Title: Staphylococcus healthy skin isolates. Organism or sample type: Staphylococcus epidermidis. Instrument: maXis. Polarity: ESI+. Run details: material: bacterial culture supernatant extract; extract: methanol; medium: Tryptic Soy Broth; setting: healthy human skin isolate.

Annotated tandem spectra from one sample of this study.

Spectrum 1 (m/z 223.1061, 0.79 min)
120.0795=88 C8H10N+
130.0515=7 C5H8NO3+ (loss of C6H7N)
132.0853=7
166.0875=11 C9H12NO2+ (loss of C2H3NO)
173.1174=11
176.0999=5
178.0866=35 C10H12NO2+ (loss of CH3NO)
178.1284=5
197.1005=9
223.1066=100 precursor
What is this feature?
C11H15N2O3+; most likely C11H14N2O3 as [M+H]+. No structure assigned.
Candidates for C11H14N2O3 [M+H]+, with the chance of each: Glycyl-phenylalanine, NCC(=O)NC(Cc1ccccc1)C(=O)O 0.26; 2-[(2-hydroxyacetyl)amino]-3-phenylpropanamide, NC(=O)C(Cc1ccccc1)NC(=O)CO 0.03; something else 0.71

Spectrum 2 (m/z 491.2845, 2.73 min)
136.0736=2
227.1009=3
229.1536=100 C11H21N2O3+
230.1580=13
235.1429=4 C13H19N2O2+
245.1266=10
263.1374=8
344.1795=3
489.2699=3
What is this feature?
Composition C25H39N4O6+; not identified further.

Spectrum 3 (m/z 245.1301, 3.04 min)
132.1011=3
151.0511=2
169.0989=2
169.1371=5
197.0755=2
197.1281=100 C10H17N2O2+ (loss of CH4S)
198.1278=9
226.0753=2
227.0660=3
245.1281=48
Best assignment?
C11H21N2O2S+; most likely C11H20N2O2S as [M+H]+. No structure assigned.
Candidates for C11H20N2O2S [M+H]+, with the chance of each: cyclo(L-leucyl-methionyl), CSCCC1NC(=O)C(CC(C)C)NC1=O 0.10; 3-butan-2-yl-6-(2-methylsulfanylethyl)piperazine-2,5-dione, CCC(C)C1NC(=O)C(CCSC)NC1=O (in silico) 0.04; something else 0.86

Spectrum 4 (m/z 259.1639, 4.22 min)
145.0966=2
157.0963=5 C7H13N2O2+
213.1585=100 C11H21N2O2+ (loss of CH2O2)
214.1638=14
241.1538=6 C12H21N2O3+ (loss of H2O)
259.1638=30 precursor
Best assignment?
C12H23N2O4+; most likely C12H22N2O4 as [M+H]+. No structure assigned. Class: Carboxylic acids and derivatives.
Candidates for C12H22N2O4 [M+H]+, with the chance of each: CC(C)CC(=NO)C(=O)NC(CC(C)C)C(=O)O 0.36; something else 0.64
